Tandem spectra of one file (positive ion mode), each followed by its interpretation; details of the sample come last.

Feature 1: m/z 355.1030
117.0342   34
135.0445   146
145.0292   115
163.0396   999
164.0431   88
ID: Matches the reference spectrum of Chlorogenic Acid. Formula C16H18O9, ion [M+H]+, structure O=C(C=Cc1ccc(O)c(O)c1)OC1CC(O)(C(=O)O)CC(O)C1O. Could also be Cryptochlorogenic acid (O=C(C=Cc1ccc(O)c(O)c1)OC1C(O)CC(O)(C(=O)O)CC1O). (Organic oxygen compounds / Organooxygen compounds). It comes off at 2.2 min.
Fragment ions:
- 117.0342 C8H5O+
- 135.0445 C8H7O2+
- 145.0292 C9H5O2+
- 163.0396 C9H7O3+

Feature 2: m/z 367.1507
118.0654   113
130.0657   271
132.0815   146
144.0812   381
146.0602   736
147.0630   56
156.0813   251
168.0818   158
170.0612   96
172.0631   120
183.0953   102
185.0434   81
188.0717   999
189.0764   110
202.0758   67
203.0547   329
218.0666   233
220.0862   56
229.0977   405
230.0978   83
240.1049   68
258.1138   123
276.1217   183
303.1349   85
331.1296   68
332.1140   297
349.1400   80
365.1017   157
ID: C17H22N2O7, [M+H]+: 1-beta-D-Glucopyranosyl-L-tryptophan or an isomer (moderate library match). NC(Cc1cn(C2OC(CO)C(O)C(O)C2O)c2ccccc12)C(=O)O. Belongs to Nucleosides, nucleotides, and analogues / Nucleoside and nucleotide analogues. It comes off at 0.9 min.
Fragment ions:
- 118.0654 C8H8N+
- 130.0657 C9H8N+
- 132.0815 C9H10N+
- 144.0812 C10H10N+
- 146.0602 C9H8NO+
- 156.0813 C11H10N+
- 168.0818 C12H10N+
- 170.0612 C11H8NO+
- 172.0631 C10H8N2O+•
- 188.0717 C11H10NO2+
- 218.0666 C8H12NO6+
- 229.0977 C13H13N2O2+
- 258.1138 C15H16NO3+
- 303.1349 C16H19N2O4+
- 332.1140 C17H18NO6+

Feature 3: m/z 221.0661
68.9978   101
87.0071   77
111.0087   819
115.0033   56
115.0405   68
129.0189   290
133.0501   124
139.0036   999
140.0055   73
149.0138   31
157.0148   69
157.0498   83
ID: Ion C8H13O7+, likely [M+H]+ of C8H12O7; structure open. Likely class: Carboxylic acids and derivatives. It comes off at 0.9 min.
Fragment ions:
- 68.9978 C3HO2+
- 87.0071 C3H3O3+
- 111.0087 C5H3O3+
- 115.0033 C4H3O4+
- 129.0189 C5H5O4+
- 133.0501 C5H9O4+
- 157.0498 C7H9O4+
Candidates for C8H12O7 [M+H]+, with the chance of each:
- 2-(2-ethoxy-2-oxoethyl)-2-hydroxybutanedioic acid, CCOC(=O)CC(O)(CC(=O)O)C(=O)O (0.40)
- Citronensauredimethylester, COC(=O)CC(O)(CC(=O)OC)C(=O)O (0.04)
- 3-ethoxycarbonyl-3-hydroxypentanedioic acid, CCOC(=O)C(O)(CC(=O)O)CC(=O)O (0.03)
- something else (0.53)

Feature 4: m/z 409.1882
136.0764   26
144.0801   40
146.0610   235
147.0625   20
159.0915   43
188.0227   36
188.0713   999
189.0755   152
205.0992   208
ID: Composition C22H25N4O4+; not identified further. Likely class: Indoles and derivatives. It comes off at 1.0 min.
Fragment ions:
- 146.0610 C9H8NO+
- 159.0915 C10H11N2+
- 188.0713 C11H10NO2+
Candidates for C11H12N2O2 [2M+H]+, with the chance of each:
- Tryptophan, NC(Cc1c[nH]c2ccccc12)C(=O)O (0.30)
- something else (0.70)

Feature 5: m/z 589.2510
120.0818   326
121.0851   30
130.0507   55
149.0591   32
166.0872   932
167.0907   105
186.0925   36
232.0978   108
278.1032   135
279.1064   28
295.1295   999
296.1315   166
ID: Composition C28H37N4O10+; not identified further. Likely class: Carboxylic acids and derivatives. It comes off at 1.5 min.
Fragment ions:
- 120.0818 C8H10N+
- 130.0507 C5H8NO3+
- 166.0872 C9H12NO2+
- 232.0978 C13H14NO3+
- 278.1032 C14H16NO5+
- 295.1295 C14H19N2O5+

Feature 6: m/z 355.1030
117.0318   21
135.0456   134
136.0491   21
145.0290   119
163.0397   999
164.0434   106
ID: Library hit: Chlorogenic Acid; C16H18O9; [M+H]+; O=C(C=Cc1ccc(O)c(O)c1)OC1CC(O)(C(=O)O)CC(O)C1O. Could also be Cryptochlorogenic acid (O=C(C=Cc1ccc(O)c(O)c1)OC1C(O)CC(O)(C(=O)O)CC1O). Compound class: Organic oxygen compounds > Organooxygen compounds. It comes off at 2.1 min.
Fragment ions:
- 145.0290 C9H5O2+
- 163.0397 C9H7O3+

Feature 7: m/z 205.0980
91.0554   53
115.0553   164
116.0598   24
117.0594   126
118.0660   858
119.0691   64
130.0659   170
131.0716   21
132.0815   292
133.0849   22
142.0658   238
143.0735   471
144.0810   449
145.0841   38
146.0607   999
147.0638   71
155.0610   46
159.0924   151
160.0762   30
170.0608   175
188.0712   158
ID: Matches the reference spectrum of Tryptophan. Formula C11H12N2O2, ion [M+H]+, structure NC(Cc1c[nH]c2ccccc12)C(=O)O. Belongs to Organoheterocyclic compounds / Indoles and derivatives. It comes off at 0.9 min.
Fragment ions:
- 91.0554 C7H7+
- 115.0553 C9H7+
- 118.0660 C8H8N+ (piece *c1c[nH]c2ccccc12)
- 130.0659 C9H8N+ indolylmethyl (quinolinium)
- 132.0815 C9H10N+ (piece *Cc1c[nH]c2ccccc12)
- 142.0658 C10H8N+
- 143.0735 C10H9N+•
- 144.0810 C10H10N+
- 146.0607 C9H8NO+
- 159.0924 C10H11N2+ tryptophan immonium
- 170.0608 C11H8NO+
- 188.0712 C11H10NO2+

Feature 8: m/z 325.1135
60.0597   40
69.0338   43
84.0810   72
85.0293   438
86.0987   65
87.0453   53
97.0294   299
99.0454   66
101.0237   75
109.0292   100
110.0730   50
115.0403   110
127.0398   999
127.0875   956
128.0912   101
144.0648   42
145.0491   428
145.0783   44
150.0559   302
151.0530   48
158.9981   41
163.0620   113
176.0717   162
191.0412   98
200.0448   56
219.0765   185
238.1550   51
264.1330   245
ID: Composition C12H21O10+; not identified further. It comes off at 0.4 min.
Fragment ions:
- 69.0338 C4H5O+
- 85.0293 C4H5O2+
- 87.0453 C4H7O2+
- 97.0294 C5H5O2+
- 99.0454 C5H7O2+
- 101.0237 C4H5O3+
- 109.0292 C6H5O2+
- 115.0403 C5H7O3+
- 127.0398 C6H7O3+
- 145.0491 C6H9O4+

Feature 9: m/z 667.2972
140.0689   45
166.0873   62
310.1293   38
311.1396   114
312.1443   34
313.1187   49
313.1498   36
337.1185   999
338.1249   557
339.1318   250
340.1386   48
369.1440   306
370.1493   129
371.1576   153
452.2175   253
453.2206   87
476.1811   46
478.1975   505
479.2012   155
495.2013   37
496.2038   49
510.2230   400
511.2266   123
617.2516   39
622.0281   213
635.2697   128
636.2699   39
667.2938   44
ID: Ion C34H43N4O10+, likely [M+H]+ of C34H42N4O10; structure open. Likely class: Tetrapyrroles and derivatives. It comes off at 4.1 min.
Fragment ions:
- 166.0873 C9H12NO2+
- 311.1396 C18H19N2O3+
- 313.1187 C17H17N2O4+
- 337.1185 C19H17N2O4+
- 338.1249 C16H20NO7+
- 371.1576 C15H23N4O7+
- 478.1975 C26H28N3O6+
- 667.2938 C34H43N4O10+ precursor
Candidates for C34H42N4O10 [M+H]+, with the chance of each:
- COC(=O)C1C(=O)c2c([nH]c(CC3NC(=O)C(C)=C3CCO)c2C)C1c1[nH]c(CC2NC(=O)C(C(O)CO)=C2C)c(C)c1CCC(=O)O (in silico) (0.16)
- something else (0.84)

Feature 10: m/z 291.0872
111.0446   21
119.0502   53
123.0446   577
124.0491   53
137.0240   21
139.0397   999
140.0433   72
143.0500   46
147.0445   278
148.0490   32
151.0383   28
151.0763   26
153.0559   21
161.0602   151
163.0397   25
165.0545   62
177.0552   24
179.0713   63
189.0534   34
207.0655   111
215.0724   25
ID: Neutral formula C15H14O6 ([M+H]+); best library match epicatechin, SMILES Oc1cc(O)c2c(c1)OC(c1ccc(O)c(O)c1)C(O)C2. Could also be 3`,4,4`,5,7-Pentahydroxyflavan (Oc1cc(O)c2c(c1)OC(c1ccc(O)c(O)c1)CC2O). (Flavonoids). It comes off at 3.1 min.
Fragment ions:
- 111.0446 C6H7O2+
- 119.0502 C8H7O+
- 123.0446 C7H7O2+
- 137.0240 C7H5O3+
- 139.0397 C7H7O3+
- 143.0500 C10H7O+
- 147.0445 C9H7O2+
- 153.0559 C8H9O3+
- 161.0602 C10H9O2+
- 163.0397 C9H7O3+
- 165.0545 C9H9O3+
- 177.0552 C10H9O3+
- 179.0713 C10H11O3+
- 207.0655 C11H11O4+

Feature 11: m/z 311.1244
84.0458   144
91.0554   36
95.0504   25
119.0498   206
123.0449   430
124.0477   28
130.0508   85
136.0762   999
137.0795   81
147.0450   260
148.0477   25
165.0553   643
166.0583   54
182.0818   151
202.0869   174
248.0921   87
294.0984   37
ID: Glutamyltyrosine, C14H18N2O6, [M+H]+, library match (level 2). SMILES C(=O)(O)C(Cc1ccc(O)cc1)N=C(O)CCC(N)C(=O)O Isomers are not excluded. Compound class: Organic acids and derivatives > Carboxylic acids and derivatives. It comes off at 0.5 min.
Fragment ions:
- 91.0554 C7H7+ benzyl/tropylium
- 95.0504 C6H7O+ (piece *c1ccc(O)cc1)
- 119.0498 C8H7O+
- 123.0449 C7H7O2+
- 130.0508 C5H8NO3+
- 136.0762 C8H10NO+ tyrosine immonium
- 147.0450 C9H7O2+
- 165.0553 C9H9O3+ (piece *C(Cc1ccc(O)cc1)C(=O)O)
- 182.0818 C9H12NO3+
- 202.0869 C12H12NO2+
- 248.0921 C13H14NO4+
- 294.0984 C14H16NO6+

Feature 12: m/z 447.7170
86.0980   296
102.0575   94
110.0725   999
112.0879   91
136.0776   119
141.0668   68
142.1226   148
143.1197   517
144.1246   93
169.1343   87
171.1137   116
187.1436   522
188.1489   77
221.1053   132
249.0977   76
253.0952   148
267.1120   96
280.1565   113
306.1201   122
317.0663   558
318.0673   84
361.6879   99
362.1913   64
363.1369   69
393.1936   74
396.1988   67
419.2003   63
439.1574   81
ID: No annotation. It comes off at 3.2 min.

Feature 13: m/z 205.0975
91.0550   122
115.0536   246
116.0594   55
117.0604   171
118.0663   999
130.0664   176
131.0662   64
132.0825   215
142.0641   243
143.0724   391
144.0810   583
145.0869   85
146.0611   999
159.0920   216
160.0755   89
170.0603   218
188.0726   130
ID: [M+H]+, C11H12N2O2, NC(Cc1c[nH]c2ccccc12)C(=O)O, Tryptophan [level 2]. Belongs to Organoheterocyclic compounds > Indoles and derivatives. It comes off at 1.1 min.
Fragment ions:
- 91.0550 C7H7+
- 118.0663 C8H8N+ (piece *c1c[nH]c2ccccc12)
- 130.0664 C9H8N+ indolylmethyl (quinolinium)
- 144.0810 C10H10N+
- 146.0611 C9H8NO+
- 159.0920 C10H11N2+ tryptophan immonium
- 170.0603 C11H8NO+

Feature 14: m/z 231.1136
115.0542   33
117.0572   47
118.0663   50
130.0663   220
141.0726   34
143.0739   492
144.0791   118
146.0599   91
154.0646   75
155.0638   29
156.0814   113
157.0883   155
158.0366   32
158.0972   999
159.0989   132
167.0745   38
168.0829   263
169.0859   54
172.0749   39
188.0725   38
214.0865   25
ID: [M+H]+ of Tetrahydroharman-3-carboxylic acid (C13H14N2O2); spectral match. CC1NC(C(=O)O)Cc2c1[nH]c1ccccc21. (Harmala alkaloids). It comes off at 1.9 min.
Fragment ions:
- 118.0663 C8H8N+
- 130.0663 C9H8N+ indolylmethyl (quinolinium)
- 143.0739 C10H9N+•
- 146.0599 C9H8NO+
- 156.0814 C11H10N+
- 157.0883 C11H11N+•
- 158.0972 C11H12N+
- 188.0725 C11H10NO2+
- 214.0865 C13H12NO2+

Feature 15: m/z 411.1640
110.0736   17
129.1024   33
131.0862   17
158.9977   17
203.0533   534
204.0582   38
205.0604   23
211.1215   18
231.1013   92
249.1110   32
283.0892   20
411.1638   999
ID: Ion C18H28NaO9+, likely [M+Na]+ of C18H28O9; structure open. It comes off at 3.0 min.
Fragment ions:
- 203.0533 C6H12NaO6+
- 231.1013 C12H16NaO3+
- 249.1110 C12H18NaO4+
- 411.1638 C18H28NaO9+ precursor
Candidates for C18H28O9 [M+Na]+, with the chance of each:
- beta-Glucopyranosyl-11-hydroxyjasmonic acid, CC(C=CCC1C(=O)CCC1CC(=O)O)OC1OC(CO)C(O)C(O)C1O (0.10)
- CC=CC(CC1C(=O)CCC1CC(=O)O)OC1OC(CO)C(O)C(O)C1O (0.08)
- something else (0.82)

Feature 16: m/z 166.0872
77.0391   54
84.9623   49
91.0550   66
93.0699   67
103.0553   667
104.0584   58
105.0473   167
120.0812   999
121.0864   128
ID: C9H11NO2, seen as [M+H]+; assigned to Phenylalanine, NC(Cc1ccccc1)C(=O)O. Likely class: Carboxylic acids and derivatives. It comes off at 1.5 min.
Fragment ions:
- 77.0391 C6H5+ phenyl
- 91.0550 C7H7+ benzyl/tropylium
- 93.0699 C7H9+ (piece *Cc1ccccc1)
- 103.0553 C8H7+
- 120.0812 C8H10N+ phenylalanine immonium
Candidates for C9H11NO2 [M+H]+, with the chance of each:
- Phenylalanine, NC(Cc1ccccc1)C(=O)O (0.93)
- something else (0.07)

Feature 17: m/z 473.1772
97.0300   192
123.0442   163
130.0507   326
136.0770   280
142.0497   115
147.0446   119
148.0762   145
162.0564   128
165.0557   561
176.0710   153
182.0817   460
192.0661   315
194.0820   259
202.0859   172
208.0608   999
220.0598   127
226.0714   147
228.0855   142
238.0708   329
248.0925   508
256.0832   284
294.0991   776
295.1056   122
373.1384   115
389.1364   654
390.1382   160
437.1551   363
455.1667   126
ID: Ion C20H29N2O11+, likely [M+H]+ of C20H28N2O11; structure open. Likely class: Carboxylic acids and derivatives. It comes off at 0.6 min.
Fragment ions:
- 123.0442 C7H7O2+
- 130.0507 C5H8NO3+
- 136.0770 C8H10NO+
- 142.0497 C6H8NO3+
- 147.0446 C9H7O2+
- 148.0762 C9H10NO+
- 162.0564 C9H8NO2+
- 165.0557 C9H9O3+
- 176.0710 C10H10NO2+
- 182.0817 C9H12NO3+
- 192.0661 C10H10NO3+
- 194.0820 C10H12NO3+
- 202.0859 C12H12NO2+
- 208.0608 C10H10NO4+
- 226.0714 C10H12NO5+
- 238.0708 C11H12NO5+
- 248.0925 C13H14NO4+
- 256.0832 C11H14NO6+
- 294.0991 C14H16NO6+
- 295.1056 C14H17NO6+•
- 373.1384 C16H23NO9+•
- 389.1364 C19H21N2O7+
- 437.1551 C20H25N2O9+
- 455.1667 C20H27N2O10+
Candidates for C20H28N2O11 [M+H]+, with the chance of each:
- O=C(CCC(NCC(=O)C(O)C(O)C(O)CO)C(=O)O)NC(Cc1ccc(O)cc1)C(=O)O (in silico) (0.12)
- something else (0.88)

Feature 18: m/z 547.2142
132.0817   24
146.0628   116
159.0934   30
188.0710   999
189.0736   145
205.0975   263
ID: Unknown. It comes off at 1.0 min.

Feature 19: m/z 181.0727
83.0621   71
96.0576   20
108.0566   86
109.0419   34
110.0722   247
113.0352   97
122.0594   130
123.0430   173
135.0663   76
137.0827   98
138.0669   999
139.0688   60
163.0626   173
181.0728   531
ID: Neutral formula C7H8N4O2 ([M+H]+); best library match Theobromine, SMILES Cn1cnc2c1c(=O)[nH]c(=O)n2C. Belongs to Imidazopyrimidines. It comes off at 0.7 min.
Fragment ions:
- 108.0566 C5H6N3+
- 110.0722 C5H8N3+
- 113.0352 C4H5N2O2+
- 122.0594 C5H6N4+•
- 123.0430 C5H5N3O+•
- 135.0663 C6H7N4+
- 137.0827 C6H9N4+
- 138.0669 C6H8N3O+
- 163.0626 C7H7N4O+
- 181.0728 C7H9N4O2+ precursor

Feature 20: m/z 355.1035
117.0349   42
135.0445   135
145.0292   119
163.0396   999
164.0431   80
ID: [M+H]+ of Chlorogenic Acid (C16H18O9); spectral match. O=C(C=Cc1ccc(O)c(O)c1)OC1CC(O)(C(=O)O)CC(O)C1O The isomer Cryptochlorogenic acid (O=C(C=Cc1ccc(O)c(O)c1)OC1C(O)CC(O)(C(=O)O)CC1O) fits about as well. Compound class: Organic oxygen compounds / Organooxygen compounds. It comes off at 2.1 min.
Fragment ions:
- 117.0349 C8H5O+
- 135.0445 C8H7O2+
- 145.0292 C9H5O2+
- 163.0396 C9H7O3+

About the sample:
Source given for the study: food metagenome
Instrument: maXis
Run details: material: food; method: C18 reverse phase, positive ESI, maXis Impact HD; extract: ethanol-water
Title: GFOP - Food - Plate1-26;28
Keywords: Food, Global FoodOmics, GFOP, Beverage
